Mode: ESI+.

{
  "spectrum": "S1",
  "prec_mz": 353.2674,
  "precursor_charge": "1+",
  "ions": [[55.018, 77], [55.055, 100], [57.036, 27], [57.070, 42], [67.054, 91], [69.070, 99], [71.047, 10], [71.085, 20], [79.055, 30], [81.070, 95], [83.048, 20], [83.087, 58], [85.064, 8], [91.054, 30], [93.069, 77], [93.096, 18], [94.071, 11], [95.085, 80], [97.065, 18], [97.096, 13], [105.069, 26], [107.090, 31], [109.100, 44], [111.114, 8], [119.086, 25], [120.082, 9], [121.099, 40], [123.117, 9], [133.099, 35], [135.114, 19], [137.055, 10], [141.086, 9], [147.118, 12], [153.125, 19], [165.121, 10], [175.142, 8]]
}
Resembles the [M+H-H2O]+ spectrum of MG 18:1 (m/z 339.2894); the precursor differs by +O -H2. That gives C21H37O4+. The link is tentative. Observed at 2536 s.
Annotated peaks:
  55.055: C4H7+
  57.070: C4H9+
  67.054: C5H7+
  69.070: C5H9+
  71.085: C5H11+
  79.055: C6H7+
  81.070: C6H9+
  83.048: C5H7O+
  85.064: C5H9O+
  91.054: C7H7+
  93.069: C7H9+
  95.085: C7H11+
  97.065: C6H9O+
  105.069: C8H9+
  109.100: C8H13+
  123.117: C9H15+

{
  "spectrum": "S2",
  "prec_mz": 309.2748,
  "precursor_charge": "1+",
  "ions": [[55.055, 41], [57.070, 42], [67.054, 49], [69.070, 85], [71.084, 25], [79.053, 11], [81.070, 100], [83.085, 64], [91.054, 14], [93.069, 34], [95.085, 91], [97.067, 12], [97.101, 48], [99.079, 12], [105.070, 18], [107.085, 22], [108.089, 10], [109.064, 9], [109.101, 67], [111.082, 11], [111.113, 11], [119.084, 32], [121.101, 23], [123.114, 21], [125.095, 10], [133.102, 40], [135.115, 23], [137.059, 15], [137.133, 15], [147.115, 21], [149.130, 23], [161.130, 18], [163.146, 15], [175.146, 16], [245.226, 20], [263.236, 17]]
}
The ion is C20H37O2+. Likely class: Fatty Acyls. Observed at 2538 s.
Annotated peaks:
  55.055: C4H7+
  57.070: C4H9+
  67.054: C5H7+
  69.070: C5H9+
  71.084: C5H11+
  79.053: C6H7+
  81.070: C6H9+
  83.085: C6H11+
  91.054: C7H7+
  93.069: C7H9+
  95.085: C7H11+
  97.101: C7H13+
  99.079: C6H11O+
  105.070: C8H9+
  107.085: C8H11+
  109.064: C7H9O+
  109.101: C8H13+
  119.084: C9H11+
  125.095: C8H13O+
  135.115: C10H15+
  147.115: C11H15+
  163.146: C12H19+
  245.226: C18H29+ (loss of C2H8O2)
  263.236: C18H31O+ (loss of C2H6O)

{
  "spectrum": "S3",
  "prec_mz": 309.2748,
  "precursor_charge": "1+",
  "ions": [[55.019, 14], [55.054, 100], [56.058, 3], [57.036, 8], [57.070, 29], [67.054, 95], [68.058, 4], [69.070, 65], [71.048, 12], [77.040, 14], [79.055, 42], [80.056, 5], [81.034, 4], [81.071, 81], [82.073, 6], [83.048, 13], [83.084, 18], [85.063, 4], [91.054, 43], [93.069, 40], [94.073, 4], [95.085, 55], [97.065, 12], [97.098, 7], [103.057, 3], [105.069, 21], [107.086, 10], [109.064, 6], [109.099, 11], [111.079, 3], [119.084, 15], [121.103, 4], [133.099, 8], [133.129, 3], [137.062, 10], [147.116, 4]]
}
The ion is C20H37O2+. Observed at 2539 s.
Annotated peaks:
  55.019: C3H3O+
  55.054: C4H7+
  57.070: C4H9+
  67.054: C5H7+
  69.070: C5H9+
  71.048: C4H7O+
  77.040: C6H5+
  79.055: C6H7+
  81.034: C5H5O+
  81.071: C6H9+
  83.048: C5H7O+
  83.084: C6H11+
  91.054: C7H7+
  93.069: C7H9+
  95.085: C7H11+
  97.065: C6H9O+
  105.069: C8H9+
  107.086: C8H11+
  109.064: C7H9O+
  109.099: C8H13+
  119.084: C9H11+
  147.116: C11H15+

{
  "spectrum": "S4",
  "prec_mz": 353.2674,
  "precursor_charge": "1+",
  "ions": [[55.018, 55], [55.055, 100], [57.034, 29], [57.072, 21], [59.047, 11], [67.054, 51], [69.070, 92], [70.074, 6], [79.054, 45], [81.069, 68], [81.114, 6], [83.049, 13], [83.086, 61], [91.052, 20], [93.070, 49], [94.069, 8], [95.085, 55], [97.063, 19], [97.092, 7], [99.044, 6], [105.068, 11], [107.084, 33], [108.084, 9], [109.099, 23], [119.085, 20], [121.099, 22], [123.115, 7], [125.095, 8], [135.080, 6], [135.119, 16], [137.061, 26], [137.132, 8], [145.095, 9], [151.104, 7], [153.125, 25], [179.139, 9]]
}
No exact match. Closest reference: 10-Gingerol, CCCCCCCCCC(O)CC(=O)CCc1ccc(O)c(OC)c1 ([M+H]+ 351.2530), shifted by +2.0157 (+H2). So [M+H]+ of C21H36O4. Most simply two more hydrogens (a reduced form), position undetermined. Treat the relationship as a lead only. Observed at 2539 s.
Annotated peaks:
  55.018: C3H3O+
  55.055: C4H7+
  57.034: C3H5O+
  67.054: C5H7+
  69.070: C5H9+
  79.054: C6H7+
  81.069: C6H9+
  83.049: C5H7O+
  83.086: C6H11+
  93.070: C7H9+
  95.085: C7H11+
  97.063: C6H9O+
  105.068: C8H9+
  107.084: C8H11+
  109.099: C8H13+
  119.085: C9H11+
  123.115: C9H15+
  137.061: C8H9O2+

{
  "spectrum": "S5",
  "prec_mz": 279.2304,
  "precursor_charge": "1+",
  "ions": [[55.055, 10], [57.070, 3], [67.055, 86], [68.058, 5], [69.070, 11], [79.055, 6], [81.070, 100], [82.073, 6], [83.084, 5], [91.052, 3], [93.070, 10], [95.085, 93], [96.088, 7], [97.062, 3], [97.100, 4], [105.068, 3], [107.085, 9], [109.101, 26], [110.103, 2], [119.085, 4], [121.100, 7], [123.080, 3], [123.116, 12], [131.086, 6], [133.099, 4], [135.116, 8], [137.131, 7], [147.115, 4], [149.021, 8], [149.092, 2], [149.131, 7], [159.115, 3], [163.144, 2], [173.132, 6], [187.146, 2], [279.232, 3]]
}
The ion is C18H31O2+. Likely class: Fatty Acyls. Observed at 2544 s.
Annotated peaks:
  55.055: C4H7+
  67.055: C5H7+
  69.070: C5H9+
  79.055: C6H7+
  81.070: C6H9+
  83.084: C6H11+
  93.070: C7H9+
  95.085: C7H11+
  107.085: C8H11+
  109.101: C8H13+
  123.116: C9H15+
  135.116: C10H15+
  137.131: C10H17+
  149.131: C11H17+
  279.232: precursor

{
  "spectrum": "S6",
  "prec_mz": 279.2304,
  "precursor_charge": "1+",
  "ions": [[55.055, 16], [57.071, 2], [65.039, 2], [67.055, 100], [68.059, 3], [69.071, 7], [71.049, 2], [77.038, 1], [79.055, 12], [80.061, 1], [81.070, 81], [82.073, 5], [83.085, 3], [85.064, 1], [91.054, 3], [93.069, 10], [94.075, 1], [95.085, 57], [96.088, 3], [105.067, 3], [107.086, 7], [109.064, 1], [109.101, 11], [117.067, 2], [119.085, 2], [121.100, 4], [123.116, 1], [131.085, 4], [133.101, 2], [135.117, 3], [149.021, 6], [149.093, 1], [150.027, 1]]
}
The ion is C18H31O2+. Likely class: Fatty Acyls. Observed at 2544 s.
Annotated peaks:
  55.055: C4H7+
  67.055: C5H7+
  69.071: C5H9+
  79.055: C6H7+
  81.070: C6H9+
  93.069: C7H9+
  95.085: C7H11+
  107.086: C8H11+
  109.101: C8H13+

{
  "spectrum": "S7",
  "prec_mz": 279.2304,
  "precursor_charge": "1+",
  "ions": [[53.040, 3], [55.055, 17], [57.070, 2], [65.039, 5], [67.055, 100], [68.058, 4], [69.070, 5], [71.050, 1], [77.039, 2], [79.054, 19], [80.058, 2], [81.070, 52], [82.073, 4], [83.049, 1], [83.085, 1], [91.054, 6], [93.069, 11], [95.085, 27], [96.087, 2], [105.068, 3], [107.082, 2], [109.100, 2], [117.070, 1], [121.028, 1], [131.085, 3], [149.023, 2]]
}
The ion is C18H31O2+. Likely class: Fatty Acyls. Observed at 2544 s.
Annotated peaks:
  55.055: C4H7+
  65.039: C5H5+
  67.055: C5H7+
  69.070: C5H9+
  79.054: C6H7+
  81.070: C6H9+
  91.054: C7H7+
  93.069: C7H9+
  95.085: C7H11+

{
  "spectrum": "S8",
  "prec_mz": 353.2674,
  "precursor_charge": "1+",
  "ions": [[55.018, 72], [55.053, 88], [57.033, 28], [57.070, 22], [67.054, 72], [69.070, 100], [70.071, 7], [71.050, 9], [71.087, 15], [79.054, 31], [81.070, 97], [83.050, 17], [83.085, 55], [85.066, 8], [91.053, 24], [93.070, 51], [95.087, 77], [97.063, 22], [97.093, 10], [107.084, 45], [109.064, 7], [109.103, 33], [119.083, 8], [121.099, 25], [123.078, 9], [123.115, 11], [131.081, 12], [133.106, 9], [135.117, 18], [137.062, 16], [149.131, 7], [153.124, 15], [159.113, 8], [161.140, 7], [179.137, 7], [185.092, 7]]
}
Ion C21H37O4+, likely [M+H]+ of C21H36O4; structure open. Observed at 2545 s.
Annotated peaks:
  55.018: C3H3O+
  55.053: C4H7+
  57.033: C3H5O+
  57.070: C4H9+
  67.054: C5H7+
  69.070: C5H9+
  71.050: C4H7O+
  79.054: C6H7+
  81.070: C6H9+
  83.050: C5H7O+
  83.085: C6H11+
  85.066: C5H9O+
  91.053: C7H7+
  93.070: C7H9+
  97.063: C6H9O+
  107.084: C8H11+
  109.064: C7H9O+
  123.115: C9H15+
  135.117: C10H15+
  149.131: C11H17+

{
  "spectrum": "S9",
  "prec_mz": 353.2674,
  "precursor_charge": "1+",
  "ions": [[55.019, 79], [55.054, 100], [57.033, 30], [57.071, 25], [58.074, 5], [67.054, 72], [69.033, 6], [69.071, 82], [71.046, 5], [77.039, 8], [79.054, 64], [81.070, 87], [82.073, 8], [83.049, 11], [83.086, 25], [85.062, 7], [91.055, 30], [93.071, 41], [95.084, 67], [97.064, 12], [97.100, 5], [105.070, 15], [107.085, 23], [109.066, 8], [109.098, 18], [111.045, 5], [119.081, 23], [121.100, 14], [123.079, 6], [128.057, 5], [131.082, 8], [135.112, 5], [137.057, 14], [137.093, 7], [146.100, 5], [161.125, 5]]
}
Level 3: related to the [M+H]+ ion of 10-Gingerol, CCCCCCCCCC(O)CC(=O)CCc1ccc(O)c(OC)c1, with +H2 (+2.0157 Da). Formula C21H36O4, [M+H]+. Most simply two more hydrogens (a reduced form), position undetermined. Treat the relationship as a lead only. Observed at 2545 s.
Annotated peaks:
  55.019: C3H3O+
  55.054: C4H7+
  57.033: C3H5O+
  57.071: C4H9+
  67.054: C5H7+
  69.033: C4H5O+
  69.071: C5H9+
  79.054: C6H7+
  81.070: C6H9+
  83.049: C5H7O+
  83.086: C6H11+
  91.055: C7H7+
  93.071: C7H9+
  95.084: C7H11+
  97.064: C6H9O+
  97.100: C7H13+
  105.070: C8H9+
  107.085: C8H11+

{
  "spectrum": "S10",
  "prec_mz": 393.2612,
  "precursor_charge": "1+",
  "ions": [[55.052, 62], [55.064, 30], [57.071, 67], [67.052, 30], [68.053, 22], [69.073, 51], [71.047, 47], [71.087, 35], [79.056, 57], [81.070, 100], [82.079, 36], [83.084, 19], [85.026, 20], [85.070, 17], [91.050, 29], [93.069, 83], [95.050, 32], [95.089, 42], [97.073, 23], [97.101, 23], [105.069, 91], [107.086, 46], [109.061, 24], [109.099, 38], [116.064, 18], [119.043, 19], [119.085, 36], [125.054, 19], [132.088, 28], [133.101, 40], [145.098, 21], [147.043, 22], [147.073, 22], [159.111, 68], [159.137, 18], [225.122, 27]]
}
The ion is C21H38NaO5+. This ion alone may not settle the call. Observed at 2547 s.
Annotated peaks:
  57.071: C4H9+
  81.070: C6H9+
  83.084: C6H11+
  85.026: C2H6NaO2+
  93.069: C7H9+
  95.050: C6H7O+
  97.101: C7H13+
  105.069: C8H9+
  107.086: C8H11+
  109.061: C5H10NaO+
  119.085: C9H11+
  147.043: C9H7O2+
  159.137: C9H19O2+

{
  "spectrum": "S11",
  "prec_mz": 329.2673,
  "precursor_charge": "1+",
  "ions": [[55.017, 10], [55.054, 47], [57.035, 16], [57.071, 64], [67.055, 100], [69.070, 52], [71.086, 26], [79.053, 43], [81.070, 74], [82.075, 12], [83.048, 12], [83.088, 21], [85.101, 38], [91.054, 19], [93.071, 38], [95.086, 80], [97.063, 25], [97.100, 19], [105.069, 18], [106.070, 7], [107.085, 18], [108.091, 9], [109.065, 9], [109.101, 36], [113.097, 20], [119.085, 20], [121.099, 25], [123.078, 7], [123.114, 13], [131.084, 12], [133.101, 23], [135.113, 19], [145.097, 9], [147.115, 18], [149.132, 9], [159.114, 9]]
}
Ion C19H37O4+, likely [M+H]+ of C19H36O4; structure open. Likely class: Fatty Acyls. Observed at 2548 s.
Annotated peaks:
  55.017: C3H3O+
  55.054: C4H7+
  57.035: C3H5O+
  57.071: C4H9+
  67.055: C5H7+
  69.070: C5H9+
  71.086: C5H11+
  79.053: C6H7+
  81.070: C6H9+
  83.048: C5H7O+
  85.101: C6H13+
  91.054: C7H7+
  93.071: C7H9+
  95.086: C7H11+
  97.063: C6H9O+
  97.100: C7H13+
  105.069: C8H9+
  107.085: C8H11+
  109.065: C7H9O+
  109.101: C8H13+
  113.097: C7H13O+
  119.085: C9H11+
  147.115: C11H15+
  149.132: C11H17+

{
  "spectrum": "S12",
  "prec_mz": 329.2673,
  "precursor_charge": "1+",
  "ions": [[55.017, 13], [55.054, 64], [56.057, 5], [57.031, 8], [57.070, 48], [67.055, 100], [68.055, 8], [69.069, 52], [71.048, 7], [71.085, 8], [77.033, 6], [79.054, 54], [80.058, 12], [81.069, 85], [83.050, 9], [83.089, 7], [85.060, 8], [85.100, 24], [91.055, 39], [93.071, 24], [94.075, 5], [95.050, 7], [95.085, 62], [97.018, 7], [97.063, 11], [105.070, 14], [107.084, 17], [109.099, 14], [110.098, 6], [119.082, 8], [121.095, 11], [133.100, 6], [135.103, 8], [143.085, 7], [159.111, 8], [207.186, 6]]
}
Ion C19H37O4+, likely [M+H]+ of C19H36O4; structure open. Likely class: Fatty Acyls. Observed at 2548 s.
Annotated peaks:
  55.017: C3H3O+
  55.054: C4H7+
  57.070: C4H9+
  67.055: C5H7+
  69.069: C5H9+
  71.048: C4H7O+
  71.085: C5H11+
  79.054: C6H7+
  81.069: C6H9+
  85.100: C6H13+
  91.055: C7H7+
  93.071: C7H9+
  95.050: C6H7O+
  95.085: C7H11+
  97.063: C6H9O+
  105.070: C8H9+
  107.084: C8H11+
  143.085: C11H11+

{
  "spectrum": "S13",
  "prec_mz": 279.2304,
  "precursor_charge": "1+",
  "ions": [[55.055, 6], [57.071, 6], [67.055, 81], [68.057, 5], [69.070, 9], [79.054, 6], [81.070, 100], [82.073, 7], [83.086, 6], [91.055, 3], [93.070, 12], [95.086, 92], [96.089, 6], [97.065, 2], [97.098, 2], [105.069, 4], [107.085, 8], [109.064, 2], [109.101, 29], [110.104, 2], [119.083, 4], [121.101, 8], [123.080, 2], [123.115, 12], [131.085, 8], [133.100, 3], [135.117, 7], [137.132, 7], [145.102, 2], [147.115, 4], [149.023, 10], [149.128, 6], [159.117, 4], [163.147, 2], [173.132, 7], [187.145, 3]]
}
The ion is C18H31O2+. Likely class: Fatty Acyls. Observed at 2549 s.
Annotated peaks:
  55.055: C4H7+
  57.071: C4H9+
  67.055: C5H7+
  69.070: C5H9+
  79.054: C6H7+
  81.070: C6H9+
  83.086: C6H11+
  93.070: C7H9+
  95.086: C7H11+
  107.085: C8H11+
  109.101: C8H13+
  123.115: C9H15+
  135.117: C10H15+
  137.132: C10H17+

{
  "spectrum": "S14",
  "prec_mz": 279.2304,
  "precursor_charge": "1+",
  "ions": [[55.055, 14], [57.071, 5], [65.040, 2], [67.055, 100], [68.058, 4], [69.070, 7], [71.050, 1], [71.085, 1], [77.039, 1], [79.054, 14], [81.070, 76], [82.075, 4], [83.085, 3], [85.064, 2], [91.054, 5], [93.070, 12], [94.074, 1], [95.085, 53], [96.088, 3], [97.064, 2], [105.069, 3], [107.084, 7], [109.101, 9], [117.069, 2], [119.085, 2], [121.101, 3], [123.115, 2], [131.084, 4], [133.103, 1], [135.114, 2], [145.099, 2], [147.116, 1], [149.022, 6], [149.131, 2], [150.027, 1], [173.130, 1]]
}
The ion is C18H31O2+. Likely class: Fatty Acyls. Observed at 2550 s.
Annotated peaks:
  55.055: C4H7+
  57.071: C4H9+
  67.055: C5H7+
  69.070: C5H9+
  79.054: C6H7+
  81.070: C6H9+
  91.054: C7H7+
  93.070: C7H9+
  95.085: C7H11+
  107.084: C8H11+
  109.101: C8H13+

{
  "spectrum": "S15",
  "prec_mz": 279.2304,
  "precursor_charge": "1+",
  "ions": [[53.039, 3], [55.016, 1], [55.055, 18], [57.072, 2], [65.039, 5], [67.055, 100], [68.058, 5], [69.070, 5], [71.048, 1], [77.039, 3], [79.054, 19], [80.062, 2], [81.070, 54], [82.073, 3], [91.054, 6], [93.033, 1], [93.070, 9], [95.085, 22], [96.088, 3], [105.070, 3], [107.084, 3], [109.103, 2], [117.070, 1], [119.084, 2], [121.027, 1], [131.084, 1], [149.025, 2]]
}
The ion is C18H31O2+. Likely class: Fatty Acyls. Observed at 2550 s.
Annotated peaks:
  55.055: C4H7+
  65.039: C5H5+
  67.055: C5H7+
  69.070: C5H9+
  79.054: C6H7+
  81.070: C6H9+
  91.054: C7H7+
  93.070: C7H9+
  95.085: C7H11+

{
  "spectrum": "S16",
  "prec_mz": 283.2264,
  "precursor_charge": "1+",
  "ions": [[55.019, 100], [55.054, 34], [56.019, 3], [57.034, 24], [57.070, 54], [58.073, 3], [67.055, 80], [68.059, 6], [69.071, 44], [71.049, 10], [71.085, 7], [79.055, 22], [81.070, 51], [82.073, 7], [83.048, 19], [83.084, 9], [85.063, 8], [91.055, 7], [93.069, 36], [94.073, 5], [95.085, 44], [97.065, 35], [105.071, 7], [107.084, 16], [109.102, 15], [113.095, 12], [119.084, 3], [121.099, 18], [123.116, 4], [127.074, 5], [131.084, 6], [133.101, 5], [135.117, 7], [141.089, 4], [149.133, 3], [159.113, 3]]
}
The ion is C17H31O3+. Observed at 2551 s.
Annotated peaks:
  55.019: C3H3O+
  55.054: C4H7+
  57.034: C3H5O+
  57.070: C4H9+
  67.055: C5H7+
  69.071: C5H9+
  71.049: C4H7O+
  71.085: C5H11+
  79.055: C6H7+
  81.070: C6H9+
  83.048: C5H7O+
  83.084: C6H11+
  85.063: C5H9O+
  91.055: C7H7+
  93.069: C7H9+
  95.085: C7H11+
  97.065: C6H9O+
  105.071: C8H9+
  107.084: C8H11+
  109.102: C8H13+
  113.095: C7H13O+
  123.116: C9H15+
  127.074: C7H11O2+
  135.117: C10H15+

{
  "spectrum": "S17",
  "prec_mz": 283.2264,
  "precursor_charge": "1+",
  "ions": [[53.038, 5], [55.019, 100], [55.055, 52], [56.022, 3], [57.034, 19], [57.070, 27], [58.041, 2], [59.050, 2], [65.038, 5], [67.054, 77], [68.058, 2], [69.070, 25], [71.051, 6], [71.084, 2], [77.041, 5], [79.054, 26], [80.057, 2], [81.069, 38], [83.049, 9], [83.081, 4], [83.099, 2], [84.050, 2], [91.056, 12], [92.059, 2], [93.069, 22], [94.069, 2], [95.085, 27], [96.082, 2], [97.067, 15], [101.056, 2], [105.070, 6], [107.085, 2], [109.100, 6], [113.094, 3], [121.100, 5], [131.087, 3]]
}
The ion is C17H31O3+. Observed at 2551 s.
Annotated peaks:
  53.038: C4H5+
  55.019: C3H3O+
  55.055: C4H7+
  57.034: C3H5O+
  57.070: C4H9+
  65.038: C5H5+
  67.054: C5H7+
  69.070: C5H9+
  79.054: C6H7+
  81.069: C6H9+
  83.049: C5H7O+
  93.069: C7H9+
  95.085: C7H11+
  105.070: C8H9+
  109.100: C8H13+

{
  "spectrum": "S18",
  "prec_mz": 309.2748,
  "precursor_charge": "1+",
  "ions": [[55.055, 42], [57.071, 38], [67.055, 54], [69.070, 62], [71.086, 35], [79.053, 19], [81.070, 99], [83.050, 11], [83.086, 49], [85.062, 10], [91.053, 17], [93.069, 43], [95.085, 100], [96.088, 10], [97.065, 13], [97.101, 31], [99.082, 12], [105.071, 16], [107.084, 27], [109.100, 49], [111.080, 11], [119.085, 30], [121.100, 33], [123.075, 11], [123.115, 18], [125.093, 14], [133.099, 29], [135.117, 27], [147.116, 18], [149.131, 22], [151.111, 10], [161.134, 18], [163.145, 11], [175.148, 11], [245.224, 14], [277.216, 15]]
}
The ion is C20H37O2+. Likely class: Fatty Acyls. Observed at 2551 s.
Annotated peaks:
  55.055: C4H7+
  57.071: C4H9+
  67.055: C5H7+
  69.070: C5H9+
  71.086: C5H11+
  79.053: C6H7+
  81.070: C6H9+
  83.050: C5H7O+
  83.086: C6H11+
  91.053: C7H7+
  93.069: C7H9+
  95.085: C7H11+
  97.065: C6H9O+
  97.101: C7H13+
  105.071: C8H9+
  107.084: C8H11+
  109.100: C8H13+
  111.080: C7H11O+
  119.085: C9H11+
  123.115: C9H15+
  135.117: C10H15+
  147.116: C11H15+
  149.131: C11H17+
  151.111: C10H15O+
  245.224: C18H29+ (loss of C2H8O2)

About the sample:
Species: Sarcandra hainanensis
MS platform: 6520B Q-TOF LC/MS
Study design: UPLC-MS/MS profiling of a Sarcandra hainanensis plant extract to discover lindenane sesquiterpenoids. Runs differ only by the precursor m/z range acquired; there is no comparison between experimental groups.
Run details: material: plant extract
Data set: UPLC-MS/MS data of Sarcandra hainanensis extract
